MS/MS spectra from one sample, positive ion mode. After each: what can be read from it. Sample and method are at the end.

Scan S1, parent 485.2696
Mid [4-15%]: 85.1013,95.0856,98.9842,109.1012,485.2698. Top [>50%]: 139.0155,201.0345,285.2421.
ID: Unassigned. tR 574 s.

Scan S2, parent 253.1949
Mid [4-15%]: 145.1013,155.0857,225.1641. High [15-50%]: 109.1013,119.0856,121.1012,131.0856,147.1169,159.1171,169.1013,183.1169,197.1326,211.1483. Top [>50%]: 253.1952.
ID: Ion formula C19H25+; adduct and structure open. Estimated probability 0.99. tR 598 s.
Fragment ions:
253.1952 C19H25+ precursor
225.1641 C17H21+ loss of C2H4
211.1483 C16H19+ loss of C3H6
197.1326 C15H17+ loss of C4H8
183.1169 C14H15+ loss of C5H10
169.1013 C13H13+ loss of C6H12
159.1171 C12H15+ loss of C7H10
155.0857 C12H11+ loss of C7H14
147.1169 C11H15+ loss of C8H10
145.1013 C11H13+ loss of C8H12
131.0856 C10H11+ loss of C9H14
121.1012 C9H13+ loss of C10H12
119.0856 C9H11+ loss of C10H14
109.1013 C8H13+ loss of C11H12

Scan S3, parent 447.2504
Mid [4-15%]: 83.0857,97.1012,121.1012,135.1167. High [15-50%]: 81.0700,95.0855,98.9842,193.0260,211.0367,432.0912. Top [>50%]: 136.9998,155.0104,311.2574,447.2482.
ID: Ion formula C27H36NaO4+; adduct and structure open. This ion alone may not settle the call. Estimated probability 0.96. tR 602 s.
Fragment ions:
447.2482 C27H36NaO4+ precursor
211.0367 C11H8NaO3+
193.0260 C11H6NaO2+
135.1167 C10H15+
121.1012 C9H13+
97.1012 C7H13+
95.0855 C7H11+
83.0857 C6H11+
81.0700 C6H9+

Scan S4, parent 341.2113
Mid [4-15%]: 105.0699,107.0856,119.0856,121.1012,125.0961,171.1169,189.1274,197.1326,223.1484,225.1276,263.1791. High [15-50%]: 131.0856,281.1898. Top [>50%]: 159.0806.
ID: Ion formula C22H29O3+; adduct and structure open. Estimated probability 1.00. tR 599 s.
Fragment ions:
281.1898 C20H25O+ loss of C2H4O2
263.1791 C20H23+ loss of C2H6O3
225.1276 C16H17O+ loss of C6H12O2
223.1484 C17H19+ loss of C5H10O3
197.1326 C15H17+ loss of C7H12O3
189.1274 C13H17O+ loss of C9H12O2
171.1169 C13H15+ loss of C9H14O3
159.0806 C11H11O+ loss of C11H18O2
131.0856 C10H11+
125.0961 C8H13O+
121.1012 C9H13+
119.0856 C9H11+
107.0856 C8H11+
105.0699 C8H9+

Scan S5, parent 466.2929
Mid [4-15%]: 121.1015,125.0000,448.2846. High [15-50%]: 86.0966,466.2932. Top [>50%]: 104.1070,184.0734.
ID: LPC 14:1, C22H44NO7P, [M+H]+; lysophosphatidylcholine by its class-specific fragments. tR 555 s.
Fragment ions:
466.2932 C22H45NO7P+ precursor
184.0734 C5H15NO4P+
125.0000 C2H6O4P+
121.1015 C9H13+
104.1070 C5H14NO+
86.0966 C5H12N+

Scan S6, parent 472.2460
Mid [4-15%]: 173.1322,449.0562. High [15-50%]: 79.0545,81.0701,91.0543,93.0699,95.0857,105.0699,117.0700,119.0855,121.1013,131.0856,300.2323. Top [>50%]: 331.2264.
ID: Fragments are those of a lysophosphatidylethanolamine. Mass fits LPE 18:5, C23H38NO7P, as [M+H]+. The chain is known only by its carbons and double bonds. tR 554 s.
Fragment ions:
331.2264 C21H31O3+ loss of C2H8NO4P
300.2323 C20H30NO+ loss of C3H9O6P
173.1322 C13H17+
131.0856 C10H11+
121.1013 C9H13+
119.0855 C9H11+
117.0700 C9H9+
105.0699 C8H9+
95.0857 C7H11+
93.0699 C7H9+
91.0543 C7H7+
81.0701 C6H9+
79.0545 C6H7+

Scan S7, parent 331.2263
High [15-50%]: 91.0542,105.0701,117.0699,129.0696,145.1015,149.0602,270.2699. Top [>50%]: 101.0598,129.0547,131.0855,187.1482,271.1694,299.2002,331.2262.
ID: Ion formula C21H31O3+; adduct and structure open. Estimated probability 1.00. tR 584 s.
Fragment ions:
331.2262 C21H31O3+ precursor
299.2002 C20H27O2+ loss of CH4O
271.1694 C18H23O2+ loss of C3H8O
187.1482 C14H19+ loss of C7H12O3
149.0602 C9H9O2+ loss of C12H22O
145.1015 C11H13+ loss of C10H18O3
131.0855 C10H11+
129.0696 C10H9+
129.0547 C6H9O3+
117.0699 C9H9+
105.0701 C8H9+
101.0598 C5H9O2+
91.0542 C7H7+

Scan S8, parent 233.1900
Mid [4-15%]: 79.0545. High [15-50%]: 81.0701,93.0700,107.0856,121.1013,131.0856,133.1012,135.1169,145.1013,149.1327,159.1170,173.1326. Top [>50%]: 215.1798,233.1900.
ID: Ion formula C16H25O+; adduct and structure open. Estimated probability 1.00. tR 578 s.
Fragment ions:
233.1900 C16H25O+ precursor
215.1798 C16H23+ loss of H2O
173.1326 C13H17+ loss of C3H8O
159.1170 C12H15+ loss of C4H10O
149.1327 C11H17+ loss of C5H8O
145.1013 C11H13+ loss of C5H12O
135.1169 C10H15+ loss of C6H10O
133.1012 C10H13+ loss of C6H12O
131.0856 C10H11+ loss of C6H14O
121.1013 C9H13+ loss of C7H12O
107.0856 C8H11+ loss of C8H14O
93.0700 C7H9+ loss of C9H16O
81.0701 C6H9+ loss of C10H16O
79.0545 C6H7+ loss of C10H18O

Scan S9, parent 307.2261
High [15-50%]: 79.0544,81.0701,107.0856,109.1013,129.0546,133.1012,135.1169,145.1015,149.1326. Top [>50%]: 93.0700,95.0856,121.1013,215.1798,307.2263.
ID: Ion formula C19H31O3+; adduct and structure open. Estimated probability 1.00. tR 572 s.
Fragment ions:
307.2263 C19H31O3+ precursor
215.1798 C16H23+ loss of C3H8O3
149.1326 C11H17+ loss of C8H14O3
145.1015 C11H13+ loss of C8H18O3
135.1169 C10H15+ loss of C9H16O3
133.1012 C10H13+ loss of C9H18O3
129.0546 C6H9O3+ loss of C13H22
121.1013 C9H13+ loss of C10H18O3
109.1013 C8H13+ loss of C11H18O3
107.0856 C8H11+
95.0856 C7H11+
93.0700 C7H9+
81.0701 C6H9+
79.0544 C6H7+

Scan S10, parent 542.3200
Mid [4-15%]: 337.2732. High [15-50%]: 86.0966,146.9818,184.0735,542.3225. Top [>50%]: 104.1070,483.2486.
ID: Ion C26H50NNaO7P+, likely [M+Na]+ of C26H50NO7P; structure open. Likely class: Glycerophospholipids. Estimated probability 0.98. tR 601 s.
Fragment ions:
542.3225 C26H50NNaO7P+ precursor
483.2486 C23H41NaO7P+ loss of C3H9N
337.2732 C21H37O3+
146.9818 C2H5NaO4P+
104.1070 C5H14NO+
86.0966 C5H12N+

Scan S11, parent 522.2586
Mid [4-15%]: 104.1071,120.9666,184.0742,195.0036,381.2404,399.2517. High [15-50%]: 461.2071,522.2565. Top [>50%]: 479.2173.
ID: Ion formula C25H42NNaO7P+; adduct and structure open. Likely class: Glycerophospholipids. Estimated probability 0.97. tR 585 s.
Fragment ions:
522.2565 C25H42NNaO7P+ precursor
479.2173 C23H37NaO7P+ loss of C2H5N
461.2071 C23H35NaO6P+ loss of C2H7NO
195.0036 C3H9NaO6P+
104.1071 C5H14NO+

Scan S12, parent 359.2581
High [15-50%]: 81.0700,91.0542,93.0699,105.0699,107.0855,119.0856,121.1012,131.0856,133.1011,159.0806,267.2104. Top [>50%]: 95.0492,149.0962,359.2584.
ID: Ion formula C23H35O3+; adduct and structure open. Estimated probability 1.00. tR 605 s.
Fragment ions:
359.2584 C23H35O3+ precursor
267.2104 C20H27+ loss of C3H8O3
159.0806 C11H11O+
149.0962 C10H13O+
133.1011 C10H13+
131.0856 C10H11+
121.1012 C9H13+
119.0856 C9H11+
107.0855 C8H11+
105.0699 C8H9+
95.0492 C6H7O+
93.0699 C7H9+
91.0542 C7H7+
81.0700 C6H9+

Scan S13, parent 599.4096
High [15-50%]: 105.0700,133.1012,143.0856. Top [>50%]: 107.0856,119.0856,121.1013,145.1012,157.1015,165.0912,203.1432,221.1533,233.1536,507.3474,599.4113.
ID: Ion formula C40H55O4+; adduct and structure open. Estimated probability 0.99. tR 590 s.
Fragment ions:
599.4113 C40H55O4+ precursor
507.3474 C33H47O4+ loss of C7H8
233.1536 C15H21O2+
221.1533 C14H21O2+
203.1432 C14H19O+
165.0912 C10H13O2+
157.1015 C12H13+
145.1012 C11H13+
143.0856 C11H11+
133.1012 C10H13+
121.1013 C9H13+
119.0856 C9H11+
107.0856 C8H11+
105.0700 C8H9+

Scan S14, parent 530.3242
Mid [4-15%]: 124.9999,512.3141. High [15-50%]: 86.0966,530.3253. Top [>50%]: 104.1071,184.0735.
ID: Lipid: LPC 19:4 (C27H48NO7P, [M+H]+). The chain is known only by its carbons and double bonds. tR 588 s.
Fragment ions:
530.3253 C27H49NO7P+ precursor
512.3141 C27H47NO6P+ loss of H2O
184.0735 C5H15NO4P+
124.9999 C2H6O4P+
104.1071 C5H14NO+
86.0966 C5H12N+

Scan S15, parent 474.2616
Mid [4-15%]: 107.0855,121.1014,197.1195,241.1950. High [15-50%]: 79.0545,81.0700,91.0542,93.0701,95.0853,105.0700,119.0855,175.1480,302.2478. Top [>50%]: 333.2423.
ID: Level 3: LPE 18:4 | C23H40NO7P | [M+H]+. tR 572 s.
Fragment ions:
333.2423 C21H33O3+ loss of C2H8NO4P
302.2478 C20H32NO+ loss of C3H9O6P
241.1950 C18H25+
197.1195 C14H15N+•
175.1480 C13H19+
121.1014 C9H13+
119.0855 C9H11+
107.0855 C8H11+
105.0700 C8H9+
95.0853 C7H11+
93.0701 C7H9+
91.0542 C7H7+
81.0700 C6H9+
79.0545 C6H7+

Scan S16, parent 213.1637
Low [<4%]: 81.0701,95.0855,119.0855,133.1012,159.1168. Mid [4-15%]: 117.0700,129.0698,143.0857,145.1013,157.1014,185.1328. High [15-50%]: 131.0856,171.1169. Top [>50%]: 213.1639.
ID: Ion formula C16H21+; adduct and structure open. Estimated probability 1.00. tR 551 s.
Fragment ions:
213.1639 C16H21+ precursor
185.1328 C14H17+ loss of C2H4
171.1169 C13H15+ loss of C3H6
159.1168 C12H15+ loss of C4H6
157.1014 C12H13+ loss of C4H8
145.1013 C11H13+ loss of C5H8
143.0857 C11H11+ loss of C5H10
133.1012 C10H13+ loss of C6H8
131.0856 C10H11+ loss of C6H10
129.0698 C10H9+ loss of C6H12
119.0855 C9H11+ loss of C7H10
117.0700 C9H9+ loss of C7H12
95.0855 C7H11+ loss of C9H10
81.0701 C6H9+ loss of C10H12

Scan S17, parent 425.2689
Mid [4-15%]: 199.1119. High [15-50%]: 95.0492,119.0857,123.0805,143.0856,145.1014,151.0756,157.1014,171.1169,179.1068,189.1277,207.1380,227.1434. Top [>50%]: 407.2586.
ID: Ion formula C27H37O4+; adduct and structure open. Estimated probability 0.98. tR 603 s.
Fragment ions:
407.2586 C27H35O3+ loss of H2O
227.1434 C16H19O+ loss of C11H18O3
207.1380 C13H19O2+
199.1119 C14H15O+
189.1277 C13H17O+
179.1068 C11H15O2+
171.1169 C13H15+
157.1014 C12H13+
151.0756 C9H11O2+
145.1014 C11H13+
143.0856 C11H11+
123.0805 C8H11O+
119.0857 C9H11+
95.0492 C6H7O+

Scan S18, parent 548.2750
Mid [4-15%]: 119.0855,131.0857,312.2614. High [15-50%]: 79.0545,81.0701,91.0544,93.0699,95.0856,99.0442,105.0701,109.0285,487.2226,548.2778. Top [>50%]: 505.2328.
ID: Ion formula C27H44NNaO7P+; adduct and structure open. Likely class: Glycerophospholipids. This ion alone may not settle the call. Estimated probability 0.92. tR 599 s.
Fragment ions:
548.2778 C27H44NNaO7P+ precursor
505.2328 C25H39NaO7P+ loss of C2H5N
487.2226 C25H37NaO6P+ loss of C2H7NO
131.0857 C10H11+
119.0855 C9H11+
109.0285 C6H5O2+
105.0701 C8H9+
99.0442 C5H7O2+
95.0856 C7H11+
93.0699 C7H9+
91.0544 C7H7+
81.0701 C6H9+
79.0545 C6H7+

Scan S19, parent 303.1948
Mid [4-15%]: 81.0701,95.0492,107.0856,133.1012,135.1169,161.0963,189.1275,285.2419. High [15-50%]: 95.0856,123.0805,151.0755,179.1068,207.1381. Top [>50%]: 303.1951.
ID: Ion formula C19H27O3+; adduct and structure open. Estimated probability 1.00. tR 573 s.
Fragment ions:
303.1951 C19H27O3+ precursor
207.1381 C13H19O2+ loss of C6H8O
189.1275 C13H17O+ loss of C6H10O2
179.1068 C11H15O2+ loss of C8H12O
161.0963 C11H13O+ loss of C8H14O2
151.0755 C9H11O2+ loss of C10H16O
135.1169 C10H15+ loss of C9H12O3
133.1012 C10H13+ loss of C9H14O3
123.0805 C8H11O+ loss of C11H16O2
107.0856 C8H11+ loss of C11H16O3
95.0856 C7H11+
95.0492 C6H7O+
81.0701 C6H9+

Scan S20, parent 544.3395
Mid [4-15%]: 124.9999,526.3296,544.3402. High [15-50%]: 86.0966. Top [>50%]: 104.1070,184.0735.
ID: lysophosphatidylcholine; LPC 20:4; C28H50NO7P; [M+H]+. Double-bond position and branching are not determined. tR 603 s.
Fragment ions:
544.3402 C28H51NO7P+ precursor
526.3296 C28H49NO6P+ loss of H2O
184.0735 C5H15NO4P+
124.9999 C2H6O4P+
104.1070 C5H14NO+
86.0966 C5H12N+

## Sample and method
Species: Pseudo-nitzschia hasleana
MS platform: Q-Exactive
Extract: unfiltered
Material: culture dissolved organic matter
Study: Pseudonitzschia Metabolomes
Tags: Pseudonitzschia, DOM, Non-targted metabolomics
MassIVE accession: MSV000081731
